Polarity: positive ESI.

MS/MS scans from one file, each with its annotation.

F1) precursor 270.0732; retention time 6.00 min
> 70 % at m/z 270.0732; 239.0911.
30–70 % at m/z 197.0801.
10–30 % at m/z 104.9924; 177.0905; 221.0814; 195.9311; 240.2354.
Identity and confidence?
No confident match or formula.

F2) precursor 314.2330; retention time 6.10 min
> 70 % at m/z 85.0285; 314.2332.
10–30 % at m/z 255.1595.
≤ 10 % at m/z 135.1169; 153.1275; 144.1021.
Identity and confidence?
Lipid: CAR 10:1 (C17H31NO4, [M+H]+).
Peak assignments: 85.0285 C4H5O2+ | 135.1169 C10H15+ (loss of C7H17NO4) | 153.1275 C10H17O+ (loss of C7H15NO3) | 255.1595 C14H23O4+ (loss of C3H9N) | 314.2332 C17H32NO4+ (precursor)

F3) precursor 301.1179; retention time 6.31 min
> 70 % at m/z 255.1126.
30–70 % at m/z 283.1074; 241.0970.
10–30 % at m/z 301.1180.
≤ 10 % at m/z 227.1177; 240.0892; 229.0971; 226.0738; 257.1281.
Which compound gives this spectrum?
C16H17N2O4+; most likely C16H16N2O4 as [M+H]+. No structure assigned. (p = 0.86).
Possible structures for C16H16N2O4 [M+H]+ (probability): C=CC1=C(C)C(=CC2=C(C)C(=CCC(=O)O)C(=O)N2)NC1=O (in silico): 0.05 | C=CC1=C(C)C(=O)NC1=CC1=C(C)C(=CCC(=O)O)C(=O)N1 (in silico): 0.05 | something else: 0.90
Peak assignments: 227.1177 C14H15N2O+ (loss of C2H2O3) | 241.0970 C14H13N2O2+ (loss of C2H4O2) | 255.1126 C15H15N2O2+ (loss of CH2O2) | 283.1074 C16H15N2O3+ (loss of H2O) | 301.1180 C16H17N2O4+ (precursor)

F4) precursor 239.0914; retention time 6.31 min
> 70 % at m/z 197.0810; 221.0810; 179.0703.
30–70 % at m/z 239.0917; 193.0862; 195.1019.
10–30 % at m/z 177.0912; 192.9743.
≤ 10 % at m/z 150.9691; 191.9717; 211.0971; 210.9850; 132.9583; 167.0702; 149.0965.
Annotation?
C12H15O5+; most likely C12H14O5 as [M+H]+. No structure assigned. (p = 0.72).
Peak assignments: 177.0912 C11H13O2+ (loss of CH2O3) | 179.0703 C10H11O3+ (loss of C2H4O2) | 193.0862 C11H13O3+ (loss of CH2O2) | 195.1019 C11H15O3+ (loss of CO2) | 197.0810 C10H13O4+ (loss of C2H2O) | 221.0810 C12H13O4+ (loss of H2O) | 239.0917 C12H15O5+ (precursor)

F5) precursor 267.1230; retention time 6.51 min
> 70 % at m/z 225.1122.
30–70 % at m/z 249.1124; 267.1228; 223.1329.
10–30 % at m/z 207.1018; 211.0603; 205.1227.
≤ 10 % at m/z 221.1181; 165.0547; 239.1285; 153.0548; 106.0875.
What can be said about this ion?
Ion formula C14H19O5+; adduct and structure open. (p = 1.00).
Peak assignments: 205.1227 C13H17O2+ (loss of CH2O3) | 207.1018 C12H15O3+ (loss of C2H4O2) | 211.0603 C10H11O5+ (loss of C4H8) | 221.1181 C13H17O3+ (loss of CH2O2) | 223.1329 C13H19O3+ (loss of CO2) | 225.1122 C12H17O4+ (loss of C2H2O) | 249.1124 C14H17O4+ (loss of H2O) | 267.1228 C14H19O5+ (precursor)

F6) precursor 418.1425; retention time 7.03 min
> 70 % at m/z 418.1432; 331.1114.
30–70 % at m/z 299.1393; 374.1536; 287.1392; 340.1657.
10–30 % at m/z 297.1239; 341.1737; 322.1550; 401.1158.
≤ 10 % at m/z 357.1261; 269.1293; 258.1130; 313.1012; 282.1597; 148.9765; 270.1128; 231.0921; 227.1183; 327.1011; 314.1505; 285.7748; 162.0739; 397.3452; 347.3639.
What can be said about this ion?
Level 4: C20H23N3O5S | [M+H]+.
Peak assignments: 269.1293 C16H17N2O2+ (loss of C4H7NO3S) | 282.1597 C17H20N3O+ (loss of C3H4O4S) | 287.1392 C16H19N2O3+ (loss of C4H5NO2S) | 297.1239 C17H17N2O3+ (loss of C3H7NO2S) | 299.1393 C17H19N2O3+ (loss of C3H5NO2S) | 313.1012 C17H17N2O2S+ (loss of C3H7NO3) | 322.1550 C19H20N3O2+ (loss of CH4O3S) | 331.1114 C17H19N2O3S+ (loss of C3H5NO2) | 340.1657 C19H22N3O3+ (loss of CH2O2S) | 341.1737 C19H23N3O3+• | 357.1261 C19H21N2O3S+ (loss of CH3NO2) | 374.1536 C19H24N3O3S+ (loss of CO2) | 401.1158 C20H21N2O5S+ (loss of NH3) | 418.1432 C20H24N3O5S+ (precursor)

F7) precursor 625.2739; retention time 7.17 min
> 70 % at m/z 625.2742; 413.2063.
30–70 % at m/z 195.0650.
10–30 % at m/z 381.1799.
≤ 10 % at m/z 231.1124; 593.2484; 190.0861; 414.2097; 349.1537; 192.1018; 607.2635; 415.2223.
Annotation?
C33H41N2O10+; most likely C33H40N2O10 as [M+H]+. No structure assigned. (p = 0.99).
Possible structures for C33H40N2O10 [M+H]+ (probability): COC(=O)C1C2CC3N(CCC34C(=O)Nc3cc(OC)ccc34)CC2CC(OC(=O)c2cc(OC)c(OC)c(OC)c2)C1OC (in silico): 0.13 | COC(=O)C1C2CC3C4=Nc5cc(OC)c(O)cc5C4CCN3CC2CC(OC(=O)c2cc(OC)c(OC)c(OC)c2)C1OC (in silico): 0.03 | something else: 0.84
Peak assignments: 195.0650 C10H11O4+ | 231.1124 C13H15N2O2+ | 381.1799 C22H25N2O4+ | 413.2063 C23H29N2O5+ | 593.2484 C32H37N2O9+ (loss of CH4O) | 625.2742 C33H41N2O10+ (precursor)

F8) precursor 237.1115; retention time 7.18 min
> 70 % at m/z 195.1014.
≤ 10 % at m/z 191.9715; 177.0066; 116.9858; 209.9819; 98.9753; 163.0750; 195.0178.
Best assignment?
Ion formula C13H17O4+; adduct and structure open. (p = 0.99).
Possible structures for C13H16O4 [M+H]+ (probability): [2,6-dimethoxy-4-[(E)-prop-1-enyl]phenyl] acetate, CC=Cc1cc(OC)c(OC(C)=O)c(OC)c1: 0.19 | something else: 0.81
Peak assignments: 195.1014 C11H15O3+ (loss of C2H2O)

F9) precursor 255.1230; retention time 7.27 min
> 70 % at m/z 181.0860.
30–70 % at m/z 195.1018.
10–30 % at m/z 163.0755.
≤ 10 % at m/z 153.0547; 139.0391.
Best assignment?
C13H19O5+; most likely C13H18O5 as [M+H]+. No structure assigned. (p = 0.92).
Peak assignments: 139.0391 C7H7O3+ (loss of C6H12O2) | 153.0547 C8H9O3+ (loss of C5H10O2) | 163.0755 C10H11O2+ (loss of C3H8O3) | 181.0860 C10H13O3+ (loss of C3H6O2) | 195.1018 C11H15O3+ (loss of C2H4O2)

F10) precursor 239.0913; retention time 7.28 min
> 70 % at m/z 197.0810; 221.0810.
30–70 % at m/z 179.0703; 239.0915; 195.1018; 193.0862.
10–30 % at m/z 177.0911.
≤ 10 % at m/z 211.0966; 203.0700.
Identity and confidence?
C12H15O5+; most likely C12H14O5 as [M+H]+. No structure assigned. (p = 0.72).
Peak assignments: 177.0911 C11H13O2+ (loss of CH2O3) | 179.0703 C10H11O3+ (loss of C2H4O2) | 193.0862 C11H13O3+ (loss of CH2O2) | 195.1018 C11H15O3+ (loss of CO2) | 197.0810 C10H13O4+ (loss of C2H2O) | 211.0966 C11H15O4+ (loss of CO) | 221.0810 C12H13O4+ (loss of H2O) | 239.0915 C12H15O5+ (precursor)

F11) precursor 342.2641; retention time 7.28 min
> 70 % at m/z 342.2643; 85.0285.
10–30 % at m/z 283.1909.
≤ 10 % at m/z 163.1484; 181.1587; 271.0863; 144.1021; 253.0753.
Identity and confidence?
Fragments are those of a acylcarnitine. Mass fits CAR 12:1, C19H35NO4, as [M+H]+. The chain is known only by its carbons and double bonds.
Peak assignments: 85.0285 C4H5O2+ | 163.1484 C12H19+ (loss of C7H17NO4) | 181.1587 C12H21O+ (loss of C7H15NO3) | 283.1909 C16H27O4+ (loss of C3H9N) | 342.2643 C19H36NO4+ (precursor)

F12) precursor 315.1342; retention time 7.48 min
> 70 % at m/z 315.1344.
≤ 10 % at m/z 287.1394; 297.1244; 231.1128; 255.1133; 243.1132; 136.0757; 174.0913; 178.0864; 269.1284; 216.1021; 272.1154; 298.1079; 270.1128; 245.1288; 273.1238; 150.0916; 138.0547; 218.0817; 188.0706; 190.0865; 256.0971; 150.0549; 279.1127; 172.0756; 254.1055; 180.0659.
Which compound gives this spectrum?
Best ion formula, uncertain: C17H19N2O4+. (p = 0.76).
Peak assignments: 136.0757 C8H10NO+ (loss of C9H9NO3) | 138.0547 C7H8NO2+ (loss of C10H11NO2) | 150.0549 C8H8NO2+ (loss of C9H11NO2) | 150.0916 C9H12NO+ (loss of C8H7NO3) | 172.0756 C11H10NO+ (loss of C6H9NO3) | 174.0913 C11H12NO+ (loss of C6H7NO3) | 178.0864 C10H12NO2+ (loss of C7H7NO2) | 180.0659 C9H10NO3+ (loss of C8H9NO) | 188.0706 C11H10NO2+ (loss of C6H9NO2) | 190.0865 C11H12NO2+ (loss of C6H7NO2) | 216.1021 C13H14NO2+ (loss of C4H5NO2) | 218.0817 C12H12NO3+ (loss of C5H7NO) | 231.1128 C13H15N2O2+ (loss of C4H4O2) | 243.1132 C14H15N2O2+ (loss of C3H4O2) | 245.1288 C14H17N2O2+ (loss of C3H2O2) | 254.1055 C15H14N2O2+• | 255.1133 C15H15N2O2+ (loss of C2H4O2) | 256.0971 C15H14NO3+ (loss of C2H5NO) | 269.1284 C16H17N2O2+ (loss of CH2O2) | 270.1128 C16H16NO3+ (loss of CH3NO) | 272.1154 C15H16N2O3+• | 273.1238 C15H17N2O3+ (loss of C2H2O) | 279.1127 C17H15N2O2+ (loss of 2 H2O) | 287.1394 C16H19N2O3+ (loss of CO) | 297.1244 C17H17N2O3+ (loss of H2O) | 298.1079 C17H16NO4+ (loss of NH3) | 315.1344 C17H19N2O4+ (precursor)

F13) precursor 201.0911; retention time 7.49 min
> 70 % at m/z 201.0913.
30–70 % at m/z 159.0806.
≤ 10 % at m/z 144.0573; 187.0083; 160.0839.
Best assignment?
C13H13O2+; most likely C13H12O2 as [M+H]+. No structure assigned. Class: Naphthalenes. (p = 1.00).
Possible structures for C13H12O2 [M+H]+ (probability): 2-Acetyl-6-methoxynaphthalene, COc1ccc2cc(C(C)=O)ccc2c1: 0.11 | 1-(4-methoxynaphthalen-1-yl)ethanone, COc1ccc(C(C)=O)c2ccccc12: 0.08 | something else: 0.81
Peak assignments: 159.0806 C11H11O+ (loss of C2H2O) | 201.0913 C13H13O2+ (precursor)

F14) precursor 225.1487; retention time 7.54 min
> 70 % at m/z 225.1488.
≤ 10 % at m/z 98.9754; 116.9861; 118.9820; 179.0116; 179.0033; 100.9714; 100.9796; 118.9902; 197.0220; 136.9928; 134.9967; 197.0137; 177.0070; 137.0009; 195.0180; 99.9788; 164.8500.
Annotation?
Unknown.

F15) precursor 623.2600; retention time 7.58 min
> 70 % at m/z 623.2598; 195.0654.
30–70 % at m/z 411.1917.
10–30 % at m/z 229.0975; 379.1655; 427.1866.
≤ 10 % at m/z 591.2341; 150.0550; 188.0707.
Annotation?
C33H39N2O10+; most likely C33H38N2O10 as [M+H]+. No structure assigned. (p = 0.97).
Peak assignments: 195.0654 C10H11O4+ | 229.0975 C13H13N2O2+ | 379.1655 C22H23N2O4+ | 411.1917 C23H27N2O5+ | 427.1866 C23H27N2O6+ (loss of C10H12O4) | 591.2341 C32H35N2O9+ (loss of CH4O) | 623.2598 C33H39N2O10+ (precursor)

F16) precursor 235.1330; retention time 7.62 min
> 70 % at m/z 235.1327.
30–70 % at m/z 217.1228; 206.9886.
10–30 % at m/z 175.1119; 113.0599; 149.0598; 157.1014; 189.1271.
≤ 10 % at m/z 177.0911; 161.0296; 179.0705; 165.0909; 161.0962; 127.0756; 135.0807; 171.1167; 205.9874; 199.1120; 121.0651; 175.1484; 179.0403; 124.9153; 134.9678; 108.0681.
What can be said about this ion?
Ion formula C14H19O3+; adduct and structure open. (p = 1.00).
Peak assignments: 113.0599 C6H9O2+ (loss of C8H10O) | 121.0651 C8H9O+ (loss of C6H10O2) | 127.0756 C7H11O2+ (loss of C7H8O) | 135.0807 C9H11O+ (loss of C5H8O2) | 149.0598 C9H9O2+ (loss of C5H10O) | 157.1014 C12H13+ (loss of C2H6O3) | 161.0962 C11H13O+ (loss of C3H6O2) | 165.0909 C10H13O2+ (loss of C4H6O) | 171.1167 C13H15+ (loss of CH2O2 + H2O) | 175.1119 C12H15O+ (loss of C2H4O2) | 177.0911 C11H13O2+ (loss of C3H6O) | 179.0705 C10H11O3+ (loss of C4H8) | 189.1271 C13H17O+ (loss of CH2O2) | 199.1120 C14H15O+ (loss of 2 H2O) | 217.1228 C14H17O2+ (loss of H2O) | 235.1327 C14H19O3+ (precursor)

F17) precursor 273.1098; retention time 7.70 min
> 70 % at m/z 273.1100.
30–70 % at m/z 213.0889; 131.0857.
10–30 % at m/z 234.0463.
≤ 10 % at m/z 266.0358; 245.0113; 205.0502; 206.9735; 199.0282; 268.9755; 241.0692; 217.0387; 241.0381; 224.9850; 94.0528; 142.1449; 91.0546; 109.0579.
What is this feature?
C14H18NaO4+; most likely C14H18O4 as [M+Na]+. No structure assigned. (p = 0.99).
Peak assignments: 131.0857 C10H11+ (loss of C4H7NaO4) | 213.0889 C12H14NaO2+ (loss of C2H4O2) | 273.1100 C14H18NaO4+ (precursor)

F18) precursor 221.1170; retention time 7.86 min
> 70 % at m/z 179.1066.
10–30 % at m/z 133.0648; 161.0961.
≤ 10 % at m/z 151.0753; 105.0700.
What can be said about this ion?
Ion formula C13H17O3+; adduct and structure open. (p = 1.00).
Peak assignments: 133.0648 C9H9O+ (loss of C4H8O2) | 151.0753 C9H11O2+ (loss of C4H6O) | 161.0961 C11H13O+ (loss of C2H4O2) | 179.1066 C11H15O2+ (loss of C2H2O)
